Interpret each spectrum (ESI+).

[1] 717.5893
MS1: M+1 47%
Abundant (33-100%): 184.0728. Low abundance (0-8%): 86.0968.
Likely formula C40H81N2O6P ([M+H]+, ion C40H82N2O6P+). Likely class: Sphingolipids. RT 9.0 min. Energy setting: 25.
Fragment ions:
  184.0728 C5H15NO4P+
  86.0968 C5H12N+

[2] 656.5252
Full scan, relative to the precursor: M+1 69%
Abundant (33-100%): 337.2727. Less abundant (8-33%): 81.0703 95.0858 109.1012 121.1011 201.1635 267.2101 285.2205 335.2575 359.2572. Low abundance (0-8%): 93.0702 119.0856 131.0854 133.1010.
Lipid: DG 18:2_20:5 (C41H66O5, [M+NH4]+). RT 9.1 min. Energy setting: 25.
Fragment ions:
  359.2572 C23H35O3+
  335.2575 C21H35O3+
  285.2205 C20H29O+
  267.2101 C20H27+
  201.1635 C15H21+
  133.1010 C10H13+
  131.0854 C10H11+
  121.1011 C9H13+
  119.0856 C9H11+
  109.1012 C8H13+
  95.0858 C7H11+
  93.0702 C7H9+
  81.0703 C6H9+

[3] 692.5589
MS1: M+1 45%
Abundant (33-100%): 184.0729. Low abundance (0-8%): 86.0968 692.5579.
Lipid PC O-30:0 (C38H78NO7P, [M+H]+); chains and positions are not fixed. RT 9.2 min. Energy setting: 25.
Fragment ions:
  692.5579 C38H79NO7P+ precursor
  184.0729 C5H15NO4P+

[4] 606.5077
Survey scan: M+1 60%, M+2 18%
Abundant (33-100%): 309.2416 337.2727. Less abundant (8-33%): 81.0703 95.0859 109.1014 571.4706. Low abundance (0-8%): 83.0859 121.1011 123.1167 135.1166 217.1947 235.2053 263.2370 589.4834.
Fragments are those of a diacylglycerol. Mass fits DG 16:2_18:2, C37H64O5, as [M+NH4]+. RT 9.2 min. Energy setting: 25.
Fragment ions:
  589.4834 C37H65O5+ (loss of NH3)
  571.4706 C37H63O4+ (loss of H2O + NH3)
  309.2416 C19H33O3+
  263.2370 C18H31O+
  235.2053 C16H27O+
  217.1947 C16H25+
  135.1166 C10H15+
  123.1167 C9H15+
  121.1011 C9H13+
  109.1014 C8H13+
  95.0859 C7H11+
  83.0859 C6H11+
  81.0703 C6H9+

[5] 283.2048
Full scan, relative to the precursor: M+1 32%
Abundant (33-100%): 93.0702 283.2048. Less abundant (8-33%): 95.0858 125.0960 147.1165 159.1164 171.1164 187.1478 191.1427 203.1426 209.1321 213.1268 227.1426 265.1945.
Composition C20H27O+; not identified further. RT 9.2 min. Energy setting: 25.
Fragment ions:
  283.2048 C20H27O+ precursor
  265.1945 C20H25+ (loss of H2O)
  227.1426 C16H19O+ (loss of C4H8)
  213.1268 C15H17O+ (loss of C5H10)
  209.1321 C16H17+ (loss of C4H10O)
  203.1426 C14H19O+ (loss of C6H8)
  191.1427 C13H19O+ (loss of C7H8)
  187.1478 C14H19+ (loss of C6H8O)
  171.1164 C13H15+ (loss of C7H12O)
  159.1164 C12H15+ (loss of C8H12O)
  147.1165 C11H15+ (loss of C9H12O)
  125.0960 C8H13O+ (loss of C12H14)
  95.0858 C7H11+ (loss of C13H16O)
  93.0702 C7H9+ (loss of C13H18O)

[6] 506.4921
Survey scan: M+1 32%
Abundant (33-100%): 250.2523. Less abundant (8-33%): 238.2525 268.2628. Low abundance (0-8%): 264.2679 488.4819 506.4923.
Likely formula C33H65NO3 ([M+H-H2O]+, ion C33H64NO2+). Likely class: Sphingolipids. RT 9.2 min. Energy setting: 25.
Fragment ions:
  506.4923 C33H64NO2+ precursor
  268.2628 C17H34NO+
  264.2679 C18H34N+
  250.2523 C17H32N+
  238.2525 C16H32N+

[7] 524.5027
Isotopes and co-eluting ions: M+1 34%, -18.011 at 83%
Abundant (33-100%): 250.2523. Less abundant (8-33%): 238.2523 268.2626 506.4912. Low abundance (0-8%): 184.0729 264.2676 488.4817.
Likely formula C33H65NO3 ([M+H]+, ion C33H66NO3+). Likely class: Sphingolipids. RT 9.2 min. Energy setting: 25.
Fragment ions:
  250.2523 C17H32N+
  238.2523 C16H32N+

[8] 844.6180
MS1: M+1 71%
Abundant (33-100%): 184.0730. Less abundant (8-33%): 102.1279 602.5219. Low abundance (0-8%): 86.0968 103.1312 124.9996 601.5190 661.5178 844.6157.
ether phosphatidylcholine; PC O-42:8; C50H86NO7P; [M+H]+. RT 9.3 min. Energy setting: 25.
Fragment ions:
  844.6157 C50H87NO7P+ precursor
  184.0730 C5H15NO4P+
  102.1279 C6H16N+
  86.0968 C5H12N+

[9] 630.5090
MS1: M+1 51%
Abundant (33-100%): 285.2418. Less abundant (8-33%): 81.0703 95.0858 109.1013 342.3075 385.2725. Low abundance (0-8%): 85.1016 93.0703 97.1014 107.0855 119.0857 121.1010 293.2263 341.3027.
Lipid: DG 14:0_22:6 (C39H64O5, [M+NH4]+). RT 9.3 min. Energy setting: 25.
Fragment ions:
  293.2263 C22H29+
  285.2418 C17H33O3+
  121.1010 C9H13+
  119.0857 C9H11+
  109.1013 C8H13+
  107.0855 C8H11+
  97.1014 C7H13+
  95.0858 C7H11+
  93.0703 C7H9+
  85.1016 C6H13+
  81.0703 C6H9+

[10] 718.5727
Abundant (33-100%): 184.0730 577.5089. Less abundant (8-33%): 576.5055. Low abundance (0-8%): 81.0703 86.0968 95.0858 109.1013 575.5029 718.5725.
Likely formula C40H80NO7P ([M+H]+, ion C40H81NO7P+). Likely class: Glycerophospholipids. RT 9.3 min. Energy setting: 25.
Fragment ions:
  718.5725 C40H81NO7P+ precursor
  577.5089 C36H67NO4+•
  575.5029 C37H67O4+ (loss of C3H14NO3P)
  184.0730 C5H15NO4P+
  95.0858 C7H11+

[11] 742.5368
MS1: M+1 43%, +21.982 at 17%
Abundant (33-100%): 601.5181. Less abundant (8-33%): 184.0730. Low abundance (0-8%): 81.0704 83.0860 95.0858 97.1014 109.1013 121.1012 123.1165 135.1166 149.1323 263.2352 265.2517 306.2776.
Composition C41H77NO8P+; not identified further. Likely class: Glycerophospholipids. RT 9.3 min. Energy setting: 25.
Fragment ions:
  601.5181 C39H69O4+ (loss of C2H8NO4P)
  184.0730 C5H15NO4P+
  109.1013 C8H13+
  95.0858 C7H11+
  81.0704 C6H9+

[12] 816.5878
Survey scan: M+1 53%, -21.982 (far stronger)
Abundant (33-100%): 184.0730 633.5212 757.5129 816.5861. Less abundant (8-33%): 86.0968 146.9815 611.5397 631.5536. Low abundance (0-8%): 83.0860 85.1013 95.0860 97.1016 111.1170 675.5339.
Likely formula C46H84NO7P ([M+Na]+, ion C46H84NNaO7P+). Likely class: Glycerophospholipids. RT 9.4 min. Energy setting: 25.
Fragment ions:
  816.5861 C46H84NNaO7P+ precursor
  757.5129 C43H75NaO7P+ (loss of C3H9N)
  146.9815 C2H5NaO4P+
  111.1170 C8H15+
  97.1016 C7H13+
  86.0968 C5H12N+
  83.0860 C6H11+

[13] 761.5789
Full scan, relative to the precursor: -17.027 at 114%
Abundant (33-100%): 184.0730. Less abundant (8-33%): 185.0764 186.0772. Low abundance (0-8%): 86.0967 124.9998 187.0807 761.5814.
Composition C41H82N2O8P+; not identified further. Another ion of the same compound would help confirm this. RT 9.4 min. Energy setting: 25.
Fragment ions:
  761.5814 C41H82N2O8P+ precursor
  184.0730 C5H15NO4P+
  86.0967 C5H12N+

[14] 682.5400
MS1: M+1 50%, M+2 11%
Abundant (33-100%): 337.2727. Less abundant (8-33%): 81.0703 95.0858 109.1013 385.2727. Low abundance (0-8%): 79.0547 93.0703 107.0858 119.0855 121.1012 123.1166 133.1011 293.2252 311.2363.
Lipid DG 18:2_22:6 (C43H68O5, [M+NH4]+), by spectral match. Belongs to diacylglycerol. RT 9.6 min. Energy setting: 25.
Fragment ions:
  385.2727 C25H37O3+
  311.2363 C22H31O+
  133.1011 C10H13+
  123.1166 C9H15+
  121.1012 C9H13+
  119.0855 C9H11+
  109.1013 C8H13+
  107.0858 C8H11+
  95.0858 C7H11+
  93.0703 C7H9+
  81.0703 C6H9+
  79.0547 C6H7+

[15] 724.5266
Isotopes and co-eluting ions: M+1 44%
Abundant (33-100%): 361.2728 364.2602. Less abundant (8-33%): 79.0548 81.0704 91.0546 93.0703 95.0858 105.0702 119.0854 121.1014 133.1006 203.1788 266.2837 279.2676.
Composition C41H75NO7P+; not identified further. Likely class: Glycerophospholipids. RT 9.6 min. Energy setting: 25.
Fragment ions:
  364.2602 C18H39NO4P+
  361.2728 C23H37O3+
  279.2676 C19H35O+
  266.2837 C18H36N+
  203.1788 C15H23+
  133.1006 C10H13+
  121.1014 C9H13+
  119.0854 C9H11+
  105.0702 C8H9+
  95.0858 C7H11+
  93.0703 C7H9+
  91.0546 C7H7+
  81.0704 C6H9+
  79.0548 C6H7+

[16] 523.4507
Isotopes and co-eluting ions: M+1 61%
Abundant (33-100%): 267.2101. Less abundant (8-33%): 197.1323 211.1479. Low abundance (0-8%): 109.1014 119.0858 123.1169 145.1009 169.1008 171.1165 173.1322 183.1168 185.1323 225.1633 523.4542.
Composition C36H59O2+; not identified further. RT 9.6 min. Energy setting: 25.
Fragment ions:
  523.4542 C36H59O2+ precursor
  267.2101 C20H27+
  211.1479 C16H19+
  197.1323 C15H17+
  185.1323 C14H17+
  183.1168 C14H15+
  171.1165 C13H15+

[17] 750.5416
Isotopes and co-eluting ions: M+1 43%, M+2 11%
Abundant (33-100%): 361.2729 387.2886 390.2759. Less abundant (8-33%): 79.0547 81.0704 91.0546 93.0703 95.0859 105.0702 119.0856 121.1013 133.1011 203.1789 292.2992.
Lipid PE O-38:6 (C43H76NO7P, [M+H]+); chains and positions are not fixed. RT 9.6 min. Energy setting: 25.
Fragment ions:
  390.2759 C20H41NO4P+
  387.2886 C25H39O3+
  361.2729 C23H37O3+
  292.2992 C20H38N+
  203.1789 C15H23+
  133.1011 C10H13+
  121.1013 C9H13+
  119.0856 C9H11+
  105.0702 C8H9+
  95.0859 C7H11+
  93.0703 C7H9+
  91.0546 C7H7+
  81.0704 C6H9+
  79.0547 C6H7+

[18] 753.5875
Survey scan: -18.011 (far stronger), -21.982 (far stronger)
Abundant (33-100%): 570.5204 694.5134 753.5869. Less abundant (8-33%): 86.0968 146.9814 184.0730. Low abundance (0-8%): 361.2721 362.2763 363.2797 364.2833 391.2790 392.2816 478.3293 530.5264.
Lipid SM 36:1;O2 (C41H83N2O6P, [M+Na]+); chains and positions are not fixed. RT 9.6 min. Energy setting: 25.
Fragment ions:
  753.5869 C41H83N2NaO6P+ precursor
  694.5134 C38H74NNaO6P+ (loss of C3H9N)
  570.5204 C36H69NNaO2+ (loss of C5H14NO4P)
  146.9814 C2H5NaO4P+
  86.0968 C5H12N+

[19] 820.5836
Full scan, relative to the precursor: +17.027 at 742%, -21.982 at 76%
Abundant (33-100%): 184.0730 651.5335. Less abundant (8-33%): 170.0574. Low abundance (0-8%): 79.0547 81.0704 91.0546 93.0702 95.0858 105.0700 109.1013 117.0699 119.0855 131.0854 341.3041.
Composition C47H83NO8P+; not identified further. Likely class: Glycerophospholipids. RT 9.6 min. Energy setting: 25.
Fragment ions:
  184.0730 C5H15NO4P+
  170.0574 C4H13NO4P+
  131.0854 C10H11+
  95.0858 C7H11+
  91.0546 C7H7+
  81.0704 C6H9+

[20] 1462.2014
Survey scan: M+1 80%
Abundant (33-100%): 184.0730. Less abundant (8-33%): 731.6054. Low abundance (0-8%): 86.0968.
Lipid SM 36:1;O2 (C41H83N2O6P, [2M+H]+); chains and positions are not fixed. Another ion of the same compound would help confirm this. RT 9.6 min. Energy setting: 25.

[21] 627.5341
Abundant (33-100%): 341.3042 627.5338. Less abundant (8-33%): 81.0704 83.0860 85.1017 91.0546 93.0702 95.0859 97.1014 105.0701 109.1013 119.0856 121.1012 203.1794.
Likely formula C41H72O5 ([M+H-H2O]+, ion C41H71O4+). Likely class: Glycerolipids. RT 9.6 min. Energy setting: 25.
Fragment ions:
  627.5338 C41H71O4+ precursor
  341.3042 C21H41O3+
  203.1794 C15H23+
  121.1012 C9H13+
  119.0856 C9H11+
  109.1013 C8H13+
  105.0701 C8H9+
  97.1014 C7H13+
  95.0859 C7H11+
  93.0702 C7H9+
  91.0546 C7H7+
  85.1017 C6H13+
  83.0860 C6H11+
  81.0704 C6H9+

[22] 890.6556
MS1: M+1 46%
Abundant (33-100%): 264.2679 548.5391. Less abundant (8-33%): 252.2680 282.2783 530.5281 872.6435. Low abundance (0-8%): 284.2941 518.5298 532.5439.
Likely formula C48H91NO13 ([M+H]+, ion C48H92NO13+). Likely class: Sphingolipids. RT 9.7 min. Energy setting: 25.
Fragment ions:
  872.6435 C48H90NO12+ (loss of H2O)
  548.5391 C36H70NO2+
  530.5281 C36H68NO+
  264.2679 C18H34N+
  252.2680 C17H34N+

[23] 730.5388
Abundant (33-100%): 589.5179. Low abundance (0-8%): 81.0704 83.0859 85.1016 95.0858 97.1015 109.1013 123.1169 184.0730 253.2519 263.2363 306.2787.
PE 35:2, C40H76NO8P, [M+H]+; phosphatidylethanolamine by its class-specific fragments. RT 9.7 min. Energy setting: 25.
Fragment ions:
  589.5179 C38H69O4+ (loss of C2H8NO4P)
  109.1013 C8H13+
  95.0858 C7H11+
  81.0704 C6H9+

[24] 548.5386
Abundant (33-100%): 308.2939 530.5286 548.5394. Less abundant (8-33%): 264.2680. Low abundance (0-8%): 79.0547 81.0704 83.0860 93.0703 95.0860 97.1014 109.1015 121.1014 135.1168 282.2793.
Composition C36H70NO2+; not identified further. Co-elutes with scan 22, which gives this ion as a fragment: possibly formed in the source. RT 9.7 min. Energy setting: 25.
Fragment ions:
  548.5394 C36H70NO2+ precursor
  530.5286 C36H68NO+ (loss of H2O)
  308.2939 C20H38NO+
  264.2680 C18H34N+
  121.1014 C9H13+
  97.1014 C7H13+
  95.0860 C7H11+
  83.0860 C6H11+

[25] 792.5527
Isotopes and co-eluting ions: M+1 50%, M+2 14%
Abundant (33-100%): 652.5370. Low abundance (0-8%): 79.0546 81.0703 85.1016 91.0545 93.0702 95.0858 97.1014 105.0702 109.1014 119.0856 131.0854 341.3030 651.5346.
Composition C45H79NO8P+; not identified further. Likely class: Glycerophospholipids. RT 9.9 min. Energy setting: 25.
Fragment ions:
  95.0858 C7H11+
  81.0703 C6H9+

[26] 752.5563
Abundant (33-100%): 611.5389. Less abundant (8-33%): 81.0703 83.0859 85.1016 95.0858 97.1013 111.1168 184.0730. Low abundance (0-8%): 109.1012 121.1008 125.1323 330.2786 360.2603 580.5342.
Composition C43H79NO7P+; not identified further. Likely class: Glycerophospholipids. RT 9.9 min. Energy setting: 25.
Fragment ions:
  611.5389 C41H71O3+ (loss of C2H8NO4P)
  330.2786 C22H36NO+
  184.0730 C5H15NO4P+
  125.1323 C9H17+
  121.1008 C9H13+
  111.1168 C8H15+
  109.1012 C8H13+
  97.1013 C7H13+
  95.0858 C7H11+
  85.1016 C6H13+
  83.0859 C6H11+
  81.0703 C6H9+

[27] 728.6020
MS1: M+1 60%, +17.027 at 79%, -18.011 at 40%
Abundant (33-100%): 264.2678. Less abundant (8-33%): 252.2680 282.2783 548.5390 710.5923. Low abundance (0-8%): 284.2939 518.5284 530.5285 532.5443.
Head-group and chain ions give hexosylceramide: HexCer 18:1;O2/18:0, C42H81NO8, [M+H]+. RT 10.1 min. Energy setting: 25.
Fragment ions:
  710.5923 C42H80NO7+ (loss of H2O)
  548.5390 C36H70NO2+ (loss of C6H12O6)
  530.5285 C36H68NO+ (loss of C6H14O7)
  264.2678 C18H34N+
  252.2680 C17H34N+

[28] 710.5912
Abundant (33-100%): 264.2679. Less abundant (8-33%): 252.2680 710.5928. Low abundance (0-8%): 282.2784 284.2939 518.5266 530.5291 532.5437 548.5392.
Likely formula C42H81NO8 ([M+H-H2O]+, ion C42H80NO7+). Likely class: Sphingolipids. RT 10.1 min. Energy setting: 25.
Fragment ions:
  710.5928 C42H80NO7+ precursor
  548.5392 C36H70NO2+ (loss of C6H10O5)
  532.5437 C36H70NO+ (loss of C6H10O6)
  530.5291 C36H68NO+ (loss of C6H12O6)
  282.2784 C18H36NO+
  264.2679 C18H34N+
  252.2680 C17H34N+

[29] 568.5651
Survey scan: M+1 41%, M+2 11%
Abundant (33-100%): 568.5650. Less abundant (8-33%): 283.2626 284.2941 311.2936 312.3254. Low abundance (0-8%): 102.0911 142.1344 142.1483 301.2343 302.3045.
Composition C36H74NO3+; not identified further. Likely class: Fatty Acyls. RT 10.2 min. Energy setting: 25.
Fragment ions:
  568.5650 C36H74NO3+ precursor
  312.3254 C20H42NO+
  311.2936 C20H39O2+
  302.3045 C18H40NO2+
  284.2941 C18H38NO+
  283.2626 C18H35O2+

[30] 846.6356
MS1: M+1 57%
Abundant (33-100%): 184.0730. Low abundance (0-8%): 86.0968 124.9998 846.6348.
Likely formula C50H88NO7P ([M+H]+, ion C50H89NO7P+). Likely class: Glycerophospholipids. RT 10.2 min. Energy setting: 25.
Fragment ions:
  846.6348 C50H89NO7P+ precursor
  184.0730 C5H15NO4P+
  86.0968 C5H12N+

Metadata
Species: Mus musculus
Instrument: Thermo Q Exactive Plus Orbitrap
Genotype: wild type
Treatment: 24 h fasting then N-acetylcysteine
Time: 3 h NAC
Method: positive mode, reversed phase C18
Material: liver
This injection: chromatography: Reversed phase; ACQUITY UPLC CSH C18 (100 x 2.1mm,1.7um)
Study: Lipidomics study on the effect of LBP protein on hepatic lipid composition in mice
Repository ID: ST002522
